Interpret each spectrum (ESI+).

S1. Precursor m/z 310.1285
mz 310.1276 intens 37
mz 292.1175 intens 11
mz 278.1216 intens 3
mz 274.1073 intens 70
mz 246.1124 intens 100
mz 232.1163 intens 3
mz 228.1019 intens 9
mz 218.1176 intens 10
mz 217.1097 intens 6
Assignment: C15H20NO6+; most likely C15H19NO6 as [M+H]+. No structure assigned. (p = 0.93). RT = 3.4 min.
Peak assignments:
- 218.1176 C13H16NO2+ (C2H4O4 lost)
- 228.1019 C14H14NO2+ (CH6O4 lost)
- 246.1124 C14H16NO3+ (CH2O2 + H2O lost)
- 274.1073 C15H16NO4+ (2 H2O lost)
- 292.1175 C15H18NO5+ (H2O lost)
- 310.1276 precursor

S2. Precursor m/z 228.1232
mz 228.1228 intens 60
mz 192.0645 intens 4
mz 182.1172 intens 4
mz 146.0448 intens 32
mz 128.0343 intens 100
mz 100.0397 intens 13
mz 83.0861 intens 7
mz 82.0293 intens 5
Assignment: Ion formula C11H18NO4+; adduct and structure open. (p = 1.00). RT = 3.7 min.
Peak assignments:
- 82.0293 C4H4NO+
- 83.0861 C6H11+
- 100.0397 C4H6NO2+
- 128.0343 C5H6NO3+
- 146.0448 C5H8NO4+ (C6H10 lost)
- 182.1172 C10H16NO2+ (CH2O2 lost)
- 228.1228 precursor

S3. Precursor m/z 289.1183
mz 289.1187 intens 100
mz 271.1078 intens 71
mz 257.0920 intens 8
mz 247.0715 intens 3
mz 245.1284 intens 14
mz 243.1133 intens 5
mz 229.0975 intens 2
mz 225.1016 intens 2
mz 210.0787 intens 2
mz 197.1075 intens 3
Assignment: Ion formula C15H17N2O4+; adduct and structure open. (p = 1.00). RT = 3.4 min.
Peak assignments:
- 197.1075 C13H13N2+ (C2H4O4 lost)
- 243.1133 C14H15N2O2+ (CH2O2 lost)
- 245.1284 C14H17N2O2+ (CO2 lost)
- 247.0715 C12H11N2O4+ (C3H6 lost)
- 257.0920 C14H13N2O3+ (CH4O lost)
- 271.1078 C15H15N2O3+ (H2O lost)
- 289.1187 precursor

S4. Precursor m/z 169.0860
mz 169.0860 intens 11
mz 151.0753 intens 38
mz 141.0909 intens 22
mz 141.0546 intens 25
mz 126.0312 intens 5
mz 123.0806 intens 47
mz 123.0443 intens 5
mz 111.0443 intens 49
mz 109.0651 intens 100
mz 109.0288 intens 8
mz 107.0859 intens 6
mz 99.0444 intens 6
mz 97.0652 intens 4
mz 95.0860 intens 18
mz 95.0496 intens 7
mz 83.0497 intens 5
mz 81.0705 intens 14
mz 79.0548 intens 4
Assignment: Ion formula C9H13O3+; adduct and structure open. (p = 1.00). RT = 3.5 min.
Peak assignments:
- 79.0548 C6H7+ (C3H6O3 lost)
- 81.0705 C6H9+ (C3H4O3 lost)
- 83.0497 C5H7O+ (C4H6O2 lost)
- 95.0496 C6H7O+ (C3H6O2 lost)
- 95.0860 C7H11+ (C2H2O3 lost)
- 97.0652 C6H9O+ (C3H4O2 lost)
- 99.0444 C5H7O2+ (C4H6O lost)
- 107.0859 C8H11+ (CH2O3 lost)
- 109.0288 C6H5O2+ (C3H8O lost)
- 109.0651 C7H9O+ (C2H4O2 lost)
- 111.0443 C6H7O2+ (C3H6O lost)
- 123.0443 C7H7O2+ (C2H6O lost)
- 141.0546 C7H9O3+ (C2H4 lost)
- 141.0909 C8H13O2+ (CO lost)
- 151.0753 C9H11O2+ (H2O lost)
- 169.0860 precursor
Structure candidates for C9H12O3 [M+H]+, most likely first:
- 12% 3-methyl-2-(3-oxobutyl)-2H-furan-5-one, CC(=O)CCC1OC(=O)C=C1C
- 4% Epoxyoxophorone, CC1(C)CC(=O)C2OC2(C)C1=O
- 3% 2-(3-oxobutyl)cyclopentane-1,3-dione, CC(=O)CCC1C(=O)CCC1=O
- 3% CC(=O)CCC1=C(C)COC1=O (in silico)
- 78% none of these

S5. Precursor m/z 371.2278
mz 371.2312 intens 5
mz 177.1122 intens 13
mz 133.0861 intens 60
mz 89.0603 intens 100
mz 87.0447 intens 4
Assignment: Ion formula C16H35O9+; adduct and structure open. (p = 0.99). RT = 3.6 min.
Peak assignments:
- 89.0603 C4H9O2+
- 177.1122 C8H17O4+
- 371.2312 precursor

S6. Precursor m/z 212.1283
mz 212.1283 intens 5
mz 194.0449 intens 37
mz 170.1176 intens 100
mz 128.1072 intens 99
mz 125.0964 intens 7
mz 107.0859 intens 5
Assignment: Ion formula C11H18NO3+; adduct and structure open. (p = 0.99). RT = 3.6 min.
Peak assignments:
- 107.0859 C8H11+
- 125.0964 C8H13O+ (C3H5NO2 lost)
- 128.1072 C7H14NO+ (C4H4O2 lost)
- 170.1176 C9H16NO2+ (C2H2O lost)
- 212.1283 precursor

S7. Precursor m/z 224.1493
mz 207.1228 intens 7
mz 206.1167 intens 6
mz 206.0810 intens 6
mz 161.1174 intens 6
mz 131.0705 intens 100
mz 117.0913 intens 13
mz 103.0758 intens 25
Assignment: Ion formula C9H22NO5+; adduct and structure open. (p = 1.00). RT = 3.6 min.
Peak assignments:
- 103.0758 C5H11O2+
- 117.0913 C6H13O2+
- 131.0705 C6H11O3+ (C3H11NO2 lost)
- 161.1174 C8H17O3+ (CH5NO2 lost)
- 207.1228 C9H19O5+ (NH3 lost)

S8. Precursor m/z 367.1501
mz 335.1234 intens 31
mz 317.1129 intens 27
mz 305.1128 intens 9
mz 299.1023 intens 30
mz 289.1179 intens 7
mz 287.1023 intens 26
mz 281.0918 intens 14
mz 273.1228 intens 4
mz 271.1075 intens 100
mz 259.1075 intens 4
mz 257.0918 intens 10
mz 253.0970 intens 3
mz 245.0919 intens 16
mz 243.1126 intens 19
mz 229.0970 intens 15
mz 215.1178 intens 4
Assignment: C17H23N2O7+; most likely C17H22N2O7 as [M+H]+. No structure assigned. (p = 0.99). RT = 3.4 min.
Peak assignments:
- 229.0970 C13H13N2O2+
- 243.1126 C14H15N2O2+
- 245.0919 C13H13N2O3+
- 257.0918 C14H13N2O3+
- 271.1075 C15H15N2O3+ (C2H8O4 lost)
- 273.1228 C15H17N2O3+ (C2H6O4 lost)
- 281.0918 C16H13N2O3+ (CH10O4 lost)
- 287.1023 C15H15N2O4+ (C2H8O3 lost)
- 289.1179 C15H17N2O4+ (C2H6O3 lost)
- 299.1023 C16H15N2O4+ (CH8O3 lost)
- 305.1128 C15H17N2O5+ (C2H6O2 lost)
- 317.1129 C16H17N2O5+ (CH6O2 lost)
- 335.1234 C16H19N2O6+ (CH4O lost)

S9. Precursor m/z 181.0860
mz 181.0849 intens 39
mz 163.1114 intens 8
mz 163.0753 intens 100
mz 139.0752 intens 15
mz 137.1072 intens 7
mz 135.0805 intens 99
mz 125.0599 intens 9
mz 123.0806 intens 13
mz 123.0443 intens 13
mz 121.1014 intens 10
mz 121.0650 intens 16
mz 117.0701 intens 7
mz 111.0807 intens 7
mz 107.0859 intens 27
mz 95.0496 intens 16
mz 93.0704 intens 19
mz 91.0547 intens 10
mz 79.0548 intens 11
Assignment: Ion formula C10H13O3+; adduct and structure open. (p = 1.00). RT = 3.5 min.
Peak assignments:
- 79.0548 C6H7+
- 91.0547 C7H7+ (C3H6O3 lost)
- 93.0704 C7H9+ (C3H4O3 lost)
- 95.0496 C6H7O+ (C4H6O2 lost)
- 107.0859 C8H11+ (C2H2O3 lost)
- 111.0807 C7H11O+ (C3H2O2 lost)
- 117.0701 C9H9+ (CH2O2 + H2O lost)
- 121.0650 C8H9O+ (C2H4O2 lost)
- 123.0443 C7H7O2+ (C3H6O lost)
- 125.0599 C7H9O2+ (C3H4O lost)
- 139.0752 C8H11O2+ (C2H2O lost)
- 163.0753 C10H11O2+ (H2O lost)
- 181.0849 precursor

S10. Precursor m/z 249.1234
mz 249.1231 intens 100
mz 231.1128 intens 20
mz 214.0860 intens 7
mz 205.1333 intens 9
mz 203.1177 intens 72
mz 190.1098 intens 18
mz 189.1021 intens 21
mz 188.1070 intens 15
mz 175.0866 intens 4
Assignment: Ion formula C13H17N2O3+; adduct and structure open. (p = 0.99). RT = 3.4 min.
Peak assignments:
- 175.0866 C10H11N2O+ (C3H6O2 lost)
- 188.1070 C12H14NO+ (CH3NO2 lost)
- 189.1021 C11H13N2O+ (C2H4O2 lost)
- 190.1098 C11H14N2O+•
- 203.1177 C12H15N2O+ (CH2O2 lost)
- 205.1333 C12H17N2O+ (CO2 lost)
- 214.0860 C13H12NO2+ (H2O + NH3 lost)
- 231.1128 C13H15N2O2+ (H2O lost)
- 249.1231 precursor

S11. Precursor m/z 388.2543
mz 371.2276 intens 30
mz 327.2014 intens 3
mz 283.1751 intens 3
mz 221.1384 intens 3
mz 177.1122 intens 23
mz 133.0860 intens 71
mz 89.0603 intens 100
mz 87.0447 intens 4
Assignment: [M+NH4]+ of C16H34O9: Octaethylene glycol, OCCOCCOCCOCCOCCOCCOCCOCCO. (p = 0.91). RT = 3.6 min.
Peak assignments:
- 87.0447 C4H7O2+
- 89.0603 C4H9O2+ (piece *CCOCCO)
- 177.1122 C8H17O4+ (piece *CCOCCOCCOCCO)
- 371.2276 C16H35O9+ (NH3 lost)
Structure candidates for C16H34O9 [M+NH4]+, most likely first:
- 91% Octaethylene glycol, OCCOCCOCCOCCOCCOCCOCCOCCO
- 9% none of these

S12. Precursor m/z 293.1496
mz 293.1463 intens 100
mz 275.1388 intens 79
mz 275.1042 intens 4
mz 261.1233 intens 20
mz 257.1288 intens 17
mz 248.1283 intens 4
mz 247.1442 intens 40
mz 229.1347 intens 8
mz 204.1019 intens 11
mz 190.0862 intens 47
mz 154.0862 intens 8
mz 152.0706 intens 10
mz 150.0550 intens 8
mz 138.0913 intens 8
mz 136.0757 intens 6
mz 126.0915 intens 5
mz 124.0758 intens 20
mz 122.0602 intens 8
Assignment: Unknown. RT = 3.6 min

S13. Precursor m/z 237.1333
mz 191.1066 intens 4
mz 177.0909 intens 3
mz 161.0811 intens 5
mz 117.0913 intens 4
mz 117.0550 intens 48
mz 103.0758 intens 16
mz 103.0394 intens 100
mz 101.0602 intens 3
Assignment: C10H21O6+; most likely C10H20O6 as [M+H]+. No structure assigned. Likely class: Carboxylic acids and derivatives. (p = 0.96). RT = 3.4 min.
Peak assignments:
- 103.0394 C4H7O3+
- 103.0758 C5H11O2+
- 117.0550 C5H9O3+
- 161.0811 C7H13O4+ (C3H8O2 lost)

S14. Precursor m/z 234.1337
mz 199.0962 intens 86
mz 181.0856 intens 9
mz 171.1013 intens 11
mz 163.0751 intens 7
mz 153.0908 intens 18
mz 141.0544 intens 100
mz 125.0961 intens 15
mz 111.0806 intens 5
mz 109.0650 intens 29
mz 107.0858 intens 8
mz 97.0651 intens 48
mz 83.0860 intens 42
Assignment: C10H20NO5+; most likely C10H16O5 as [M+NH4]+. No structure assigned. (p = 0.99). RT = 3.5 min.
Peak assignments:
- 83.0860 C6H11+
- 97.0651 C6H9O+
- 107.0858 C8H11+
- 109.0650 C7H9O+
- 111.0806 C7H11O+
- 125.0961 C8H13O+
- 141.0544 C7H9O3+ (C3H11NO2 lost)
- 153.0908 C9H13O2+ (CH7NO3 lost)
- 163.0751 C10H11O2+ (H9NO3 lost)
- 171.1013 C9H15O3+ (CH5NO2 lost)
- 181.0856 C10H13O3+ (2 H2O + NH3 lost)
- 199.0962 C10H15O4+ (H2O + NH3 lost)

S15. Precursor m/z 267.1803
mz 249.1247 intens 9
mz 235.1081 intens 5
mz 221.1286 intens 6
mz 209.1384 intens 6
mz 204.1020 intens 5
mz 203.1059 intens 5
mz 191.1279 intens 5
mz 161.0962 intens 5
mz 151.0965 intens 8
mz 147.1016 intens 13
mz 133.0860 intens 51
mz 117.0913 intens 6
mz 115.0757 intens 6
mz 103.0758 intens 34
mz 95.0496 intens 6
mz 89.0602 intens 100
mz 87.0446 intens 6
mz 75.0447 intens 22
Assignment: C12H27O6+; most likely C12H26O6 as [M+H]+. No structure assigned. (p = 0.96). RT = 3.6 min.
Peak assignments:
- 75.0447 C3H7O2+
- 87.0446 C4H7O2+
- 89.0602 C4H9O2+
- 95.0496 C6H7O+
- 103.0758 C5H11O2+
- 115.0757 C6H11O2+
- 117.0913 C6H13O2+
- 147.1016 C7H15O3+
- 151.0965 C6H15O4+
- 191.1279 C9H19O4+ (C3H8O2 lost)
- 209.1384 C9H21O5+ (C3H6O lost)

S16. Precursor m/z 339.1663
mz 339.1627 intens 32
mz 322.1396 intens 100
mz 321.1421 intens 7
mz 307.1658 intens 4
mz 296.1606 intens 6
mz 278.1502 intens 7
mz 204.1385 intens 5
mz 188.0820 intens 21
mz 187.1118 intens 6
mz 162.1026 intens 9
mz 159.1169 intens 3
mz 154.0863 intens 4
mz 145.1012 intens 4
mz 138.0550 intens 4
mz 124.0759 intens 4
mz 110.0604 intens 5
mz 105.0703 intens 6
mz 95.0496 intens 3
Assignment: Ion formula C15H23N4O5+; adduct and structure open. (p = 0.99). RT = 3.7 min.
Peak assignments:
- 105.0703 C8H9+
- 110.0604 C6H8NO+
- 124.0759 C7H10NO+
- 162.1026 C9H12N3+
- 187.1118 C13H15O+
- 188.0820 C10H10N3O+
- 204.1385 C13H18NO+
- 278.1502 C14H20N3O3+ (CH3NO2 lost)
- 296.1606 C14H22N3O4+ (HNCO lost)
- 322.1396 C15H20N3O5+ (NH3 lost)
- 339.1627 precursor

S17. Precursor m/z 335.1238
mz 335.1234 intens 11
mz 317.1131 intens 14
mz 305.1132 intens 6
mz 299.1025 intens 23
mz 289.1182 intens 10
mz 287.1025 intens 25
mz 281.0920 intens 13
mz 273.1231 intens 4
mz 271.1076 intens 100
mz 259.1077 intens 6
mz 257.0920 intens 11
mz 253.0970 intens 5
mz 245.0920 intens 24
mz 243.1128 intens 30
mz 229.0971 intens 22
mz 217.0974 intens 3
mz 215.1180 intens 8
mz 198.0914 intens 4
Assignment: Ion formula C16H19N2O6+; adduct and structure open. (p = 0.99). RT = 3.4 min.
Peak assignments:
- 215.1180 C13H15N2O+
- 229.0971 C13H13N2O2+
- 243.1128 C14H15N2O2+ (C2H4O4 lost)
- 245.0920 C13H13N2O3+ (C3H6O3 lost)
- 253.0970 C15H13N2O2+ (CH6O4 lost)
- 257.0920 C14H13N2O3+ (C2H6O3 lost)
- 259.1077 C14H15N2O3+ (C2H4O3 lost)
- 271.1076 C15H15N2O3+ (CH2O2 + H2O lost)
- 281.0920 C16H13N2O3+ (3 H2O lost)
- 287.1025 C15H15N2O4+ (CH4O2 lost)
- 289.1182 C15H17N2O4+ (CH2O2 lost)
- 299.1025 C16H15N2O4+ (2 H2O lost)
- 305.1132 C15H17N2O5+ (CH2O lost)
- 317.1131 C16H17N2O5+ (H2O lost)
- 335.1234 precursor

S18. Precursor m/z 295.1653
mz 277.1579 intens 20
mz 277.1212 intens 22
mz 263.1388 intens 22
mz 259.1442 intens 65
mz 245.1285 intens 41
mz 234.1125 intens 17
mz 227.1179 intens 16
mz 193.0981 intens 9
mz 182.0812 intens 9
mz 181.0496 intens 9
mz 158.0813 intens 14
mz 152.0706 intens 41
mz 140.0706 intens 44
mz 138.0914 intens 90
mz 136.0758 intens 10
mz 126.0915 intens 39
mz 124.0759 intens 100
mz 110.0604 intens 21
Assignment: Unassigned. RT = 3.4 min

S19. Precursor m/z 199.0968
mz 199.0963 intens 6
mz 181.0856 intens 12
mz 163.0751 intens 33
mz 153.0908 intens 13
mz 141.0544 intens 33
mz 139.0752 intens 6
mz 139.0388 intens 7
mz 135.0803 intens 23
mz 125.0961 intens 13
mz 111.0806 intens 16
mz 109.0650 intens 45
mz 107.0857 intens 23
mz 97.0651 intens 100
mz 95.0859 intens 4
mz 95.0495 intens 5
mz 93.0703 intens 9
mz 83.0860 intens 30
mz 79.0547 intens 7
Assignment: Ion formula C10H15O4+; adduct and structure open. (p = 1.00) Possibly an in-source product of S14. RT = 3.5 min.
Peak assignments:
- 79.0547 C6H7+
- 83.0860 C6H11+
- 93.0703 C7H9+
- 95.0495 C6H7O+
- 97.0651 C6H9O+
- 107.0857 C8H11+ (C2H4O4 lost)
- 109.0650 C7H9O+ (C3H6O3 lost)
- 111.0806 C7H11O+ (C3H4O3 lost)
- 125.0961 C8H13O+ (C2H2O3 lost)
- 139.0388 C7H7O3+ (C3H8O lost)
- 139.0752 C8H11O2+ (C2H4O2 lost)
- 141.0544 C7H9O3+ (C3H6O lost)
- 153.0908 C9H13O2+ (CH2O2 lost)
- 163.0751 C10H11O2+ (2 H2O lost)
- 181.0856 C10H13O3+ (H2O lost)
- 199.0963 precursor

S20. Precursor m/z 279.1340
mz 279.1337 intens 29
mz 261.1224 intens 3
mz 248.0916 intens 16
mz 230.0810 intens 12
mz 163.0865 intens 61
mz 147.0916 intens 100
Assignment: C14H19N2O4+; most likely C14H18N2O4 as [M+H]+. No structure assigned. Likely class: Nucleoside and nucleotide analogues. (p = 0.92). RT = 3.5 min.
Peak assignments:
- 147.0916 C9H11N2+
- 163.0865 C9H11N2O+
- 230.0810 C13H12NO3+ (CH7NO lost)
- 248.0916 C13H14NO4+ (CH5N lost)
- 279.1337 precursor
Structure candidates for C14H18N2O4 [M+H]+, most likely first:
- 40% alpha-ribazole, Cc1cc2ncn(C3OC(CO)C(O)C3O)c2cc1C
- 60% none of these

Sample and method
Species named by the depositors: Bacillariophyta
MS platform: Q Exactive
Preparation in this study: Culture extracts concentrated by PPL solid-phase extraction; analysed on a Q Exactive LC-MS.
Sample: extract: PPL solid-phase extraction
Data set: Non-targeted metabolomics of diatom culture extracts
Keywords: Diatom, Exometabolome, Environmental Metabolomics
